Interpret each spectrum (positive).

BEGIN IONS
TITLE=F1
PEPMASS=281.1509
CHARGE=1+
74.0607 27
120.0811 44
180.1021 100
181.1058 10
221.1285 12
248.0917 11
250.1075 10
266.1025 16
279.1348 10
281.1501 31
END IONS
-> Peaks explained: 180.1021 C10H14NO2+, 120.0811 C8H10N+. Ion C14H21N2O4+, likely [M+H]+ of C14H20N2O4; structure open. Class: Carboxylic acids and derivatives. Retention time: 256 s.
Possible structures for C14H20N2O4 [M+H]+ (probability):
COC(=O)C(Cc1ccccc1)NC(=O)C(N)C(C)O (in silico) 21%
something else 79%

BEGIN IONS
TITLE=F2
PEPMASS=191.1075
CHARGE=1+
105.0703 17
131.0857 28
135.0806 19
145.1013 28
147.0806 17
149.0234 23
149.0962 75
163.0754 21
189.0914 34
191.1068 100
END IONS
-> The ion is C12H15O2+. Retention time: 268 s.

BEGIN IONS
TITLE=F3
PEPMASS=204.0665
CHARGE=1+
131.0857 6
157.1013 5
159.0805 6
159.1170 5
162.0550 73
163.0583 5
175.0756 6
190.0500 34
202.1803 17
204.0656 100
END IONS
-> Peaks explained: 190.0500 C10H8NO3+, 162.0550 C9H8NO2+. Ion C11H10NO3+, likely [M+H]+ of C11H9NO3; structure open. Retention time: 260 s.

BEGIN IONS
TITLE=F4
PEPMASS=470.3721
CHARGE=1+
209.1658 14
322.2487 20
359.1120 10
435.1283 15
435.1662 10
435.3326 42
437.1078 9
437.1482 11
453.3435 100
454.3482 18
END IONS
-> The ion is C24H48N5O4+. This ion alone may not settle the call. Retention time: 265 s.

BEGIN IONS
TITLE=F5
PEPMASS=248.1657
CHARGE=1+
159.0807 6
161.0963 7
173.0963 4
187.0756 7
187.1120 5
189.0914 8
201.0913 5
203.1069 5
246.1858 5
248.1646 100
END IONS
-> The ion is C15H22NO2+. Retention time: 278 s.

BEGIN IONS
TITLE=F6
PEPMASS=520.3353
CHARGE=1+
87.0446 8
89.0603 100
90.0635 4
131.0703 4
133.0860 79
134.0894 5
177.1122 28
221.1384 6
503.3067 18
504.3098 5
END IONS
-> Fragment formulas: 503.3067 C22H47O12+, 177.1122 C8H17O4+, 133.0860 C6H13O3+, 89.0603 C4H9O2+. C22H46O12, seen as [M+NH4]+. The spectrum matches undecaethylene glycol, O(CCOCCOCCO)CCOCCOCCOCCOCCOCCOCCOCCO (MSI level 2). Retention time: 263 s.

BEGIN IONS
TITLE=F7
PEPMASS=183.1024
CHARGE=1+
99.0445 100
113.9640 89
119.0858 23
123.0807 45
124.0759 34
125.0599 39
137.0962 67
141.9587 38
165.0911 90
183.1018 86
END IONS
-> Peaks explained: 165.0911 C10H13O2+, 137.0962 C9H13O+, 125.0599 C7H9O2+, 123.0807 C8H11O+, 119.0858 C9H11+, 99.0445 C5H7O2+. The ion is C10H15O3+. Retention time: 250 s.

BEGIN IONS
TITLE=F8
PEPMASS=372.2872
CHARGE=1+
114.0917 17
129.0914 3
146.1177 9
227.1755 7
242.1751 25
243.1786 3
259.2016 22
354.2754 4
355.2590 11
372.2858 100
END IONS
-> Peaks explained: 259.2016 C13H27N2O3+, 242.1751 C13H24NO3+, 114.0917 C6H12NO+. Ion C19H38N3O4+, likely [M+H]+ of C19H37N3O4; structure open. Retention time: 263 s.
Possible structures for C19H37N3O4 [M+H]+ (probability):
COC(=O)CCCCCNC(=O)CCCCCNC(=O)CCCCCN (in silico) 21%
something else 79%

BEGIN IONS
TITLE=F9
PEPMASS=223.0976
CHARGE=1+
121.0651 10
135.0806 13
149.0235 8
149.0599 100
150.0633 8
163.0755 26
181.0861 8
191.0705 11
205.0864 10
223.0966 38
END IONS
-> Fragment formulas: 163.0755 C10H11O2+, 149.0599 C9H9O2+, 135.0806 C9H11O+. The ion is C12H15O4+. Retention time: 272 s.

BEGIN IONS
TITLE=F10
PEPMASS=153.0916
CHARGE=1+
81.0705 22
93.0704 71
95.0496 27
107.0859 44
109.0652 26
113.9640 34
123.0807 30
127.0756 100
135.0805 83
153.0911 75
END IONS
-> The ion is C9H13O2+. Retention time: 251 s.

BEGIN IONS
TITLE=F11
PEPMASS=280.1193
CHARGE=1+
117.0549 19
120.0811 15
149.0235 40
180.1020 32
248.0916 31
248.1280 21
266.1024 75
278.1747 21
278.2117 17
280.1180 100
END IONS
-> The ion is C14H18NO5+. Retention time: 259 s.

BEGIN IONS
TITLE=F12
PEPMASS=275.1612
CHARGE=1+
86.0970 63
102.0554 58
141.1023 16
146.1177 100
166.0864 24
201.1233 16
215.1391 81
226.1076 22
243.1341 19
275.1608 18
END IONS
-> Fragments: 215.1391 C10H19N2O3+, 146.1177 C7H16NO2+, 102.0554 C4H8NO2+, 86.0970 C5H12N+. Ion C12H23N2O5+, likely [M+H]+ of C12H22N2O5; structure open. Class: Carboxylic acids and derivatives. Retention time: 263 s.

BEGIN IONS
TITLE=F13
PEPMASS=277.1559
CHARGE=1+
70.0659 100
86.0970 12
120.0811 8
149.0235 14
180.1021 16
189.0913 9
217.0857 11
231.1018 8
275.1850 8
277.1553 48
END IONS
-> The ion is C15H21N2O3+. Class: Carboxylic acids and derivatives. Retention time: 270 s.

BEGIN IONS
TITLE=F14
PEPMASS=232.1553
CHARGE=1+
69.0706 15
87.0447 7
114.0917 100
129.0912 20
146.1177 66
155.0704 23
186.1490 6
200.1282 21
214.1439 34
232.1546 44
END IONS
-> The ion is C11H22NO4+. Retention time: 255 s.

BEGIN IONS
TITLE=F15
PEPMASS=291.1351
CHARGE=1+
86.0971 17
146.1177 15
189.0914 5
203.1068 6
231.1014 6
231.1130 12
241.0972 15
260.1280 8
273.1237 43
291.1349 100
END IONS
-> The ion is C15H19N2O4+. Retention time: 272 s.

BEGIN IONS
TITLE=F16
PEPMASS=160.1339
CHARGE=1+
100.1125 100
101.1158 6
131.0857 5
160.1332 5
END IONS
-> The ion is C8H18NO2+. Class: Carboxylic acids and derivatives. Retention time: 254 s.

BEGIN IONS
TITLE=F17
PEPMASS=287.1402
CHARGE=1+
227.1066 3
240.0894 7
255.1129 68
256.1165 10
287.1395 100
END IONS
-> Ion C16H19N2O3+, likely [M+H]+ of C16H18N2O3; structure open. Retention time: 268 s.

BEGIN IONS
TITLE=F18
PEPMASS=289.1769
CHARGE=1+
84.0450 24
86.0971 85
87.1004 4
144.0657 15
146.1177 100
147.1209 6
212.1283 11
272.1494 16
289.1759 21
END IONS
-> Ion C13H25N2O5+, likely [M+H]+ of C13H24N2O5; structure open. Retention time: 278 s.
Possible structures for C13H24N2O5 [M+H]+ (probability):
COC(=O)C(N)CCC(=O)NC(CC(C)C)C(=O)OC (in silico) 13%
something else 87%

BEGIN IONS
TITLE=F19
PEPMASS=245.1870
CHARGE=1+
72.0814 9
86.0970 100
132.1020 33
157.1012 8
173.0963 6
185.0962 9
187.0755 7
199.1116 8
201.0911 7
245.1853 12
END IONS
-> Ion C12H25N2O3+, likely [M+H]+ of C12H24N2O3; structure open. Class: Carboxylic acids and derivatives. Retention time: 266 s.

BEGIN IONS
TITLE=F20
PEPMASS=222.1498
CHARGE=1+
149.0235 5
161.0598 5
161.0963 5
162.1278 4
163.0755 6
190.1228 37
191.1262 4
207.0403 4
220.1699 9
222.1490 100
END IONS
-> Fragment formulas: 190.1228 C12H16NO+, 163.0755 C10H11O2+, 162.1278 C11H16N+, 161.0963 C11H13O+. The ion is C13H20NO2+. Retention time: 266 s.

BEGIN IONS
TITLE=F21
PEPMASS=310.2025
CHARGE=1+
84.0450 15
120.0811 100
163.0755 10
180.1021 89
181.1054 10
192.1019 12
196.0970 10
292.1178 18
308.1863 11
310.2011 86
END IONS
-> Assigned ions: 196.0970 C10H14NO3+, 192.1019 C11H14NO2+, 180.1021 C10H14NO2+, 163.0755 C10H11O2+, 120.0811 C8H10N+, 84.0450 C4H6NO+. The ion is C17H28NO4+. Retention time: 264 s.

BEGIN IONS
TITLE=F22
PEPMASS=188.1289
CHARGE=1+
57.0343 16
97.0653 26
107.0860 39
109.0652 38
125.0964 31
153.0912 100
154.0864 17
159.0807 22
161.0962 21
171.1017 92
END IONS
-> Fragments: 171.1017 C9H15O3+, 153.0912 C9H13O2+, 107.0860 C8H11+. Ion C9H18NO3+, likely [M+NH4]+ of C9H14O3; structure open. Retention time: 269 s.

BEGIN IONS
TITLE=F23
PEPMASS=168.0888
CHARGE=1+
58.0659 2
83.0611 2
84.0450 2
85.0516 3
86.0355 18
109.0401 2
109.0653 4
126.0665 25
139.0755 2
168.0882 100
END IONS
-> Ion C6H10N5O+, likely [M+H]+ of C6H9N5O; structure open. Retention time: 277 s.
Possible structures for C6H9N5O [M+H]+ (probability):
n-cyclopropylammeline, Nc1nc(O)nc(NC2CC2)n1 26%
something else 74%

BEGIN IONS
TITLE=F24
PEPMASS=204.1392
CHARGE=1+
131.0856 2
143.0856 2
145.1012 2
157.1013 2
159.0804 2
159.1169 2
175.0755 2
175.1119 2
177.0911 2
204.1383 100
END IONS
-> Peaks explained: 159.1169 C12H15+, 159.0804 C11H11O+, 145.1012 C11H13+, 131.0856 C10H11+. The ion is C13H18NO+. Retention time: 266 s.

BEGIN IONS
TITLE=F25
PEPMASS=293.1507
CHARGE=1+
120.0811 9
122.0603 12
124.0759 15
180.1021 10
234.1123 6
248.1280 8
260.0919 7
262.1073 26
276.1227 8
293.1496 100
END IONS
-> Peaks explained: 262.1073 C14H16NO4+, 124.0759 C7H10NO+. Ion C15H21N2O4+, likely [M+NH4]+ of C15H17NO4; structure open. Retention time: 251 s.

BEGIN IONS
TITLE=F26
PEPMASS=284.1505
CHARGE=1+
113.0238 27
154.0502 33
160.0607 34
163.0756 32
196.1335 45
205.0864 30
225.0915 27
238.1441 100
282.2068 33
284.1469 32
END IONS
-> Fragment formulas: 238.1441 C13H20NO3+, 196.1335 C11H18NO2+. The ion is C14H22NO5+. Retention time: 270 s.

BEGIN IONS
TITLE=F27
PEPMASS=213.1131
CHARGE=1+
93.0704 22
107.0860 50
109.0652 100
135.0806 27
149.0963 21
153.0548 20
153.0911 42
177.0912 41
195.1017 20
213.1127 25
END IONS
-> Main product ions: 177.0912 C11H13O2+, 153.0911 C9H13O2+, 109.0652 C7H9O+, 107.0860 C8H11+. The ion is C11H17O4+. Retention time: 252 s.

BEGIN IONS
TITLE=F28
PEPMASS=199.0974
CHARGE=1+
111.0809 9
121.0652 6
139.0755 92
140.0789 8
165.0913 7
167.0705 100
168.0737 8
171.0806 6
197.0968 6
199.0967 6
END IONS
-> Peaks explained: 167.0705 C9H11O3+, 139.0755 C8H11O2+, 111.0809 C7H11O+. The ion is C10H15O4+. Retention time: 279 s.

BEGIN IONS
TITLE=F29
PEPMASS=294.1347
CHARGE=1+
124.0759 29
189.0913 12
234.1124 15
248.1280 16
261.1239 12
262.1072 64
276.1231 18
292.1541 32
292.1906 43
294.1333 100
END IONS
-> Assigned ions: 276.1231 C15H18NO4+, 262.1072 C14H16NO4+, 248.1280 C14H18NO3+, 234.1124 C13H16NO3+, 189.0913 C12H13O2+, 124.0759 C7H10NO+. The ion is C15H20NO5+. Retention time: 253 s.

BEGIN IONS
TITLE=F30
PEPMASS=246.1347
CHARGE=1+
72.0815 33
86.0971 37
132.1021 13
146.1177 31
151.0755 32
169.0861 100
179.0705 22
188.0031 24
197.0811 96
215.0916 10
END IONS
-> Assigned ions: 197.0811 C10H13O4+, 179.0705 C10H11O3+, 169.0861 C9H13O3+, 151.0755 C9H11O2+. The ion is C11H20NO5+. Retention time: 274 s.

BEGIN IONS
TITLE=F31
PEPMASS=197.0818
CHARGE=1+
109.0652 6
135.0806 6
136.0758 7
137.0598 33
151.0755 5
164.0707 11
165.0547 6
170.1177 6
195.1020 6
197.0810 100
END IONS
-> The ion is C10H13O4+. Retention time: 264 s.

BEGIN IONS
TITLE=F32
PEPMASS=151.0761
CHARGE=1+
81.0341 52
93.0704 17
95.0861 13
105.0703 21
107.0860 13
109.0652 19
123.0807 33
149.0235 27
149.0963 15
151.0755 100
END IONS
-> The ion is C9H11O2+. Retention time: 256 s.

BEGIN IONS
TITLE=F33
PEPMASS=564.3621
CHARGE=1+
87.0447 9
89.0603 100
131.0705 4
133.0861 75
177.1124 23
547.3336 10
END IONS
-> Fragment formulas: 547.3336 C24H51O13+, 177.1124 C8H17O4+, 133.0861 C6H13O3+, 131.0705 C6H11O3+, 89.0603 C4H9O2+, 87.0447 C4H7O2+. [M+NH4]+ of dodecaethylene glycol (C24H50O13); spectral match. OCCOCCOCCOCCOCCOCCOCCOCCOCCOCCOCCOCCO. Belongs to Organooxygen compounds. Retention time: 273 s.

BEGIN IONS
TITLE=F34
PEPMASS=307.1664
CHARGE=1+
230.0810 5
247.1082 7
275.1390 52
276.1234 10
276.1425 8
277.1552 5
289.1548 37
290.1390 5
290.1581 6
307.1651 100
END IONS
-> Fragment formulas: 289.1548 C16H21N2O3+, 275.1390 C15H19N2O3+. The ion is C16H23N2O4+. Retention time: 254 s.

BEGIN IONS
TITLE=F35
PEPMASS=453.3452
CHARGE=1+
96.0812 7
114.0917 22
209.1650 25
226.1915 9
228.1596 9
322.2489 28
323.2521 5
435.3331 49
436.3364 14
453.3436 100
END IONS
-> The ion is C24H45N4O4+. Class: Lactams. Retention time: 265 s.

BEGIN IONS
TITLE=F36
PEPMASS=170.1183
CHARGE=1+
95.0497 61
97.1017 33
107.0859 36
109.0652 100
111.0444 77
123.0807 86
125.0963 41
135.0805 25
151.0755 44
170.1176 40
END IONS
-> The ion is C9H16NO2+. Retention time: 253 s.

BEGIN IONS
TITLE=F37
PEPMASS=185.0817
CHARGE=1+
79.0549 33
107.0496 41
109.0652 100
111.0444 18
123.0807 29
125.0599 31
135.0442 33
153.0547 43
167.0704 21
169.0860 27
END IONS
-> The ion is C9H13O4+. Retention time: 268 s.

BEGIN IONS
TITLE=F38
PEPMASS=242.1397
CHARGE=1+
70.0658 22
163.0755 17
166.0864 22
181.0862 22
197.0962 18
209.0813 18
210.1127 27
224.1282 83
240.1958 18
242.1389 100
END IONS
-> Fragment formulas: 224.1282 C12H18NO3+, 210.1127 C11H16NO3+, 181.0862 C10H13O3+, 70.0658 C4H8N+. The ion is C12H20NO4+. Retention time: 264 s.

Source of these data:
Listed for the study as a whole: Synechococcus, environmental samples
Mass spectrometer: Q Exactive HF-X
Preparation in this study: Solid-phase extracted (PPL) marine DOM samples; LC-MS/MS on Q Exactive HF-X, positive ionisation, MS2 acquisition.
Method: positive mode, MS2, Q Exactive HF-X
Dataset: DOM Interlab-LCMS 2021 - lab 18
Accession: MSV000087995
